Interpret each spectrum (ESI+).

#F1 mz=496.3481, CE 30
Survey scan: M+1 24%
[57.070,0.12] C4H9+
[69.070,0.14] C5H9+
[76.883,0.07]
[81.070,0.08] C6H9+
[95.086,0.13] C7H11+
[104.107,0.10]
[107.967,0.12]
[111.117,0.10] C8H15+
[184.074,0.20] C9H12O4+•
[243.233,0.07] C15H31O2+
[299.258,1.00] C18H35O3+ (loss of C6H15NO6)
[317.268,0.27] C18H37O4+ (loss of C6H13NO5)
[403.448,0.08]
Interpretation: The ion is C24H50NO9+. RT 1076 s.

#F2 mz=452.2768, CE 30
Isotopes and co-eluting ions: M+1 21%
[62.060,0.13] C2H8NO+
[83.086,0.04] C6H11+
[211.077,0.05]
[280.264,0.11] C18H34NO+ (loss of C3H9O6P)
[311.258,1.00] C19H35O3+ (loss of C2H8NO4P)
[391.223,0.09] C19H36O6P+ (loss of C2H7NO)
[434.268,0.06] C21H41NO6P+ (loss of H2O)
Interpretation: Fragments are those of a lysophosphatidylethanolamine. Mass fits LPE 16:1, C21H42NO7P, as [M+H]+. Double-bond position and branching are not determined. RT 1060 s.

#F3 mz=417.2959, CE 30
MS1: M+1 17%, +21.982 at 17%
[60.045,0.23] C2H6NO+
[106.050,0.63] C3H8NO3+
[107.967,0.36]
[116.035,0.14] C4H6NO3+
[145.061,0.68] C5H9N2O3+
[163.072,0.11] C5H11N2O4+
[237.221,0.21] C16H29O+ (loss of C5H12N2O5)
[266.247,0.15] C17H32NO+ (loss of C4H9NO5)
[284.260,0.19]
[312.253,0.98] C18H34NO3+ (loss of C3H7NO3)
[374.201,0.11]
[381.276,0.21] C21H37N2O4+ (loss of 2 H2O)
[389.220,0.10]
[399.284,1.00] C21H39N2O5+ (loss of H2O)
Interpretation: Likely formula C21H40N2O6 ([M+H]+, ion C21H41N2O6+). RT 1049 s.
Chance of each structure for C21H40N2O6 [M+H]+: 0.20 CCCCCCCCCCCCCC(O)CC(=O)NCC(=O)NC(CO)C(=O)O (in silico); 0.04 CC(C)CCCCCCCCCCC(O)CC(=O)NCC(=O)NC(CO)C(=O)O (in silico); 0.76 not listed

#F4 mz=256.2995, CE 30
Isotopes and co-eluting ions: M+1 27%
[57.070,0.07] C4H9+ (loss of C13H29N)
[71.085,0.05] C5H11+ (loss of C12H27N)
[89.060,0.03]
[239.149,0.05]
[256.300,1.00] C17H38N+ (precursor)
Interpretation: The ion is C17H38N+. RT 1054 s.

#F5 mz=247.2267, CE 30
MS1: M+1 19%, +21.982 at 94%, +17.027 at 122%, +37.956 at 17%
[57.070,0.82] C4H9+ (loss of C10H22O3)
[71.085,0.60] C5H11+ (loss of C9H20O3)
[89.060,0.47]
[102.054,0.36]
[107.070,1.00] C4H11O3+ (loss of C10H20)
[107.967,0.67]
[191.106,0.53]
[205.123,0.80]
Interpretation: The ion is C14H31O3+. Another ion of the same compound would help confirm this. RT 1066 s.

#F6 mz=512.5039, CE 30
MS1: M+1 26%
[56.943,0.04]
[88.076,0.08] C4H10NO+
[89.059,0.05]
[91.871,0.03]
[102.092,0.07] C5H12NO+
[107.967,0.06]
[142.129,0.03]
[145.157,0.03]
[256.264,0.42] C16H34NO+
[283.264,0.46] C18H35O2+
[339.087,0.04]
[512.504,1.00] C32H66NO3+ (precursor)
Interpretation: The ion is C32H66NO3+. RT 1055 s.

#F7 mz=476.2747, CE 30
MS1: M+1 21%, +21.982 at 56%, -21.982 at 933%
[57.070,0.08]
[107.967,0.16]
[120.965,0.08]
[122.041,0.06]
[144.007,0.08]
[195.003,0.10] C3H9NaO6P+
[215.234,0.07]
[313.275,0.36] C19H37O3+ (loss of C2H7NNaO4P)
[382.739,0.08]
[398.315,0.07]
[415.222,0.23] C19H37NaO6P+ (loss of C2H7NO)
[433.234,1.00] C19H39NaO7P+ (loss of C2H5N)
[476.274,0.77] C21H44NNaO7P+ (precursor)
Interpretation: [M+Na]+ of C21H44NO7P. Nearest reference: LPE 16:0; the fit is partial. RT 1076 s.

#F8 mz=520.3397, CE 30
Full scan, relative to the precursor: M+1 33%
[60.081,0.06] C3H10N+
[86.097,0.17] C5H12N+
[104.107,0.80] C5H14NO+
[107.967,0.05]
[125.000,0.07] C2H6O4P+
[184.073,1.00] C5H15NO4P+
[502.331,0.12] C26H49NO6P+ (loss of H2O)
[520.341,0.70] C26H51NO7P+ (precursor)
Interpretation: Fragments are those of a lysophosphatidylcholine. Mass fits LPC 18:2, C26H50NO7P, as [M+H]+. RT 1051 s.

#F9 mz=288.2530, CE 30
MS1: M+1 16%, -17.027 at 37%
[57.070,0.05] C4H9+
[88.076,0.06] C4H10NO+
[102.055,0.13] C4H8NO2+ (loss of C12H26O)
[103.039,0.06] C4H7O3+ (loss of C12H27N)
[106.086,0.11] C4H12NO2+ (loss of C12H22O)
[124.831,0.04]
[212.237,0.13] C14H30N+ (loss of C2H4O3)
[230.247,0.22] C14H32NO+ (loss of C2H2O2)
[260.112,0.05]
[270.243,0.13] C16H32NO2+ (loss of H2O)
[288.254,1.00] C16H34NO3+ (precursor)
Interpretation: Likely formula C16H33NO3 ([M+H]+, ion C16H34NO3+). RT 1063 s.

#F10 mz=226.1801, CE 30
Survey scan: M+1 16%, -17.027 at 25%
[67.054,0.20] C5H7+ (loss of C8H17NO2)
[72.044,0.18] C3H6NO+ (loss of C10H18O)
[79.054,0.26] C6H7+ (loss of C7H17NO2)
[81.070,0.56] C6H9+ (loss of C7H15NO2)
[83.086,0.26] C6H11+ (loss of C7H13NO2)
[93.070,0.23] C7H9+ (loss of C6H15NO2)
[95.086,0.47] C7H11+ (loss of C6H13NO2)
[107.085,0.30] C8H11+ (loss of C5H13NO2)
[131.086,0.19] C10H11+ (loss of C3H13NO2)
[149.133,0.19] C11H17+ (loss of C2H7NO2)
[163.148,0.45] C12H19+ (loss of CH5NO2)
[173.133,0.46] C13H17+ (loss of 2 H2O + NH3)
[180.175,0.33] C12H22N+ (loss of CH2O2)
[191.143,0.29] C13H19O+ (loss of H2O + NH3)
[208.169,0.20]
[209.152,0.26]
[226.180,1.00] C13H24NO2+ (precursor)
Interpretation: The ion is C13H24NO2+. RT 1067 s.

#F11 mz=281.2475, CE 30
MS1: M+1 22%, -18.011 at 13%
[55.055,0.46] C4H7+
[57.070,0.32] C4H9+
[67.054,0.32] C5H7+
[69.070,1.00] C5H9+
[71.086,0.21] C5H11+
[81.070,0.56] C6H9+
[83.086,0.78] C6H11+ (loss of C12H22O2)
[93.070,0.16] C7H9+ (loss of C11H24O2)
[95.086,0.53] C7H11+ (loss of C11H22O2)
[97.101,0.84] C7H13+ (loss of C11H20O2)
[109.101,0.46] C8H13+ (loss of C10H20O2)
[111.116,0.35] C8H15+ (loss of C10H18O2)
[119.086,0.18] C9H11+ (loss of C9H22O2)
[121.101,0.21] C9H13+ (loss of C9H20O2)
[133.101,0.22] C10H13+ (loss of C8H20O2)
[135.116,0.20] C10H15+ (loss of C8H18O2)
[149.133,0.21] C11H17+ (loss of C7H16O2)
[161.133,0.21]
[245.227,0.58] C18H29+ (loss of 2 H2O)
[263.238,0.67] C18H31O+ (loss of H2O)
[281.248,0.66] C18H33O2+ (precursor)
Interpretation: The ion is C18H33O2+. Likely class: Fatty Acyls. RT 1073 s.

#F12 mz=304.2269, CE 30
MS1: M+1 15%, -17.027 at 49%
[71.049,0.13] C4H7O+
[78.071,0.10]
[80.050,0.12]
[119.840,0.10]
[209.932,0.16]
[217.159,0.65] C15H21O+ (loss of C4H9NO)
[287.200,1.00] C19H27O2+ (loss of NH3)
Interpretation: The ion is C19H30NO2+. RT 1054 s.

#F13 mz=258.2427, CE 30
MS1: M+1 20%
[57.070,0.10] C4H9+
[58.065,0.03] C3H8N+
[62.060,0.08] C2H8NO+ (loss of C13H24O)
[71.086,0.04] C5H11+ (loss of C10H21NO2)
[72.044,0.06] C3H6NO+ (loss of C12H26O)
[212.238,0.05] C14H30N+ (loss of CH2O2)
[230.248,0.53] C14H32NO+ (loss of CO)
[240.232,0.22] C15H30NO+ (loss of H2O)
[258.243,1.00] C15H32NO2+ (precursor)
Interpretation: Likely formula C15H31NO2 ([M+H]+, ion C15H32NO2+). RT 1077 s.
Chance of each structure for C15H31NO2 [M+H]+: 0.20 CCCCCCCCCCCCN(C=O)CCO (in silico); 0.80 not listed

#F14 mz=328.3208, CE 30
[51.907,0.05]
[55.018,0.06] C3H3O+
[56.050,0.05] C3H6N+
[73.028,0.05] C3H5O2+
[81.070,0.08] C6H9+
[83.086,0.06] C6H11+
[95.086,0.08] C7H11+
[107.967,0.11]
[109.100,0.05] C8H13+
[115.023,0.05]
[125.096,0.05] C8H13O+
[133.101,0.07] C10H13+ (loss of C10H29NO2)
[151.113,0.06] C10H15O+ (loss of C10H27NO)
[208.966,0.11]
[275.199,0.10]
[280.299,0.09] C19H38N+ (loss of CH4O2)
[293.211,0.09]
[310.310,1.00] C20H40NO+ (loss of H2O)
Interpretation: The ion is C20H42NO2+. RT 1056 s.
Chance of each structure for C20H41NO2 [M+H]+: 0.05 2-aminoicosanoic acid, CCCCCCCCCCCCCCCCCCC(N)C(=O)O; 0.04 N,N-Dimethylsphingosine, CCCCCCCCCCCCCC=CC(O)C(CO)N(C)C; 0.03 6-(tetradecylamino)hexanoic acid, CCCCCCCCCCCCCCNCCCCCC(=O)O; 0.88 not listed

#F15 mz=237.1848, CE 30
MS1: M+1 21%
[57.070,0.03] C4H9+ (loss of C11H16O2)
[81.070,0.05] C6H9+ (loss of C9H16O2)
[83.086,0.05] C6H11+ (loss of C9H14O2)
[85.029,0.53] C4H5O2+ (loss of C11H20)
[95.085,0.04] C7H11+ (loss of C8H14O2)
[97.102,0.06] C7H13+ (loss of C8H12O2)
[123.117,0.32] C9H15+ (loss of C6H10O2)
[127.111,0.06] C8H15O+ (loss of C7H10O)
[149.096,0.04] C10H13O+ (loss of C5H12O)
[151.112,0.09] C10H15O+ (loss of C5H10O)
[175.030,0.02]
[219.174,0.08] C15H23O+ (loss of H2O)
[237.185,1.00] C15H25O2+ (precursor)
Interpretation: The ion is C15H25O2+. RT 1044 s.

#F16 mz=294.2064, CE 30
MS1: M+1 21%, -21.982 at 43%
[57.070,0.16] C4H9+
[89.041,0.05]
[123.941,0.38]
[161.096,0.24] C11H13O+ (loss of C6H15NO2)
[165.056,0.13] C9H9O3+ (loss of C8H19N)
[203.107,0.25]
[221.117,1.00] C13H17O3+ (loss of C4H11N)
[259.903,0.06]
[277.181,0.10] C17H25O3+ (loss of NH3)
[294.210,0.20] C17H28NO3+ (precursor)
Interpretation: The ion is C17H28NO3+. RT 1061 s.

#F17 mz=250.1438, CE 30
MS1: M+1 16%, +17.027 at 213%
[80.948,0.06]
[94.065,0.09] C6H8N+ (loss of C8H12O3)
[120.057,0.07]
[123.068,0.07]
[125.060,0.05] C7H9O2+ (loss of C7H11NO)
[150.055,0.05] C8H8NO2+ (loss of C6H12O)
[151.063,0.14] C8H9NO2+•
[168.065,1.00] C8H10NO3+ (loss of C6H10)
[202.135,0.05]
[211.961,0.06]
[250.147,0.06]
Interpretation: The ion is C14H20NO3+. RT 1043 s.

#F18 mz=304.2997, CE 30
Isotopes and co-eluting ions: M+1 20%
[57.070,0.03] C4H9+
[71.085,0.01] C5H11+
[80.050,0.15] C5H6N+
[304.300,1.00] C21H38N+ (precursor)
Interpretation: [M]+ of C21H38N: Cetylpyridinium, CCCCCCCCCCCCCCCC[n+]1ccccc1, or an isomer much like it. RT 1077 s.
Chance of each structure for C21H38N [M]+: 0.98 Cetylpyridinium, CCCCCCCCCCCCCCCC[n+]1ccccc1; 0.02 not listed

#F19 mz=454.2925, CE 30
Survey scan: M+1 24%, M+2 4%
[57.070,0.09] C4H9+
[62.060,0.23] C2H8NO+
[71.086,0.07] C5H11+
[282.279,0.09] C18H36NO+ (loss of C3H9O6P)
[313.274,1.00] C19H37O3+ (loss of C2H8NO4P)
[393.239,0.09]
[436.283,0.07] C21H43NO6P+ (loss of H2O)
[454.290,0.05] C21H45NO7P+ (precursor)
Interpretation: Lipid: LPE 16:0 (C21H44NO7P, [M+H]+). RT 1074 s.

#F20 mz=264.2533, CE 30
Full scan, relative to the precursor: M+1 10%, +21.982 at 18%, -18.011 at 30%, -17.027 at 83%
[57.070,0.27] C4H9+
[71.085,0.18] C5H11+ (loss of C9H23NO3)
[85.102,0.24] C6H13+ (loss of C8H21NO3)
[89.060,0.33]
[107.070,1.00] C4H11O3+ (loss of C10H23N)
[211.913,0.19]
[223.867,0.19]
[229.840,0.18]
Interpretation: Likely formula C14H30O3 ([M+NH4]+, ion C14H34NO3+). Likely class: Organooxygen compounds. RT 1064 s.
Chance of each structure for C14H30O3 [M+NH4]+: 0.13 2-(2-decoxyethoxy)ethanol, CCCCCCCCCCOCCOCCO; 0.10 2-[2-(7-methylnonoxy)ethoxy]ethanol, CCC(C)CCCCCCOCCOCCO; 0.05 2-[2-(8-methylnonoxy)ethoxy]ethanol, CC(C)CCCCCCCOCCOCCO; 0.03 2-[2-(3-methylnonoxy)ethoxy]ethanol, CCCCCCC(C)CCOCCOCCO; 0.03 CC(C)CCCC(C)CCOCCOCCO (in silico); 0.66 not listed

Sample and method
Mass spectrometer: Thermo Q Exactive Orbitrap
Preparation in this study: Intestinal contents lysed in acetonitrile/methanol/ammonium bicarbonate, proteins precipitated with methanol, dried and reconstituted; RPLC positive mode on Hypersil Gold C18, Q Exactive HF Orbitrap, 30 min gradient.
Run type: pooled QC
Run details: chromatography: Reversed phase; Thermo Hypersil GOLD aQ (100 x 2.1mm,1.9um); material: Feces
Data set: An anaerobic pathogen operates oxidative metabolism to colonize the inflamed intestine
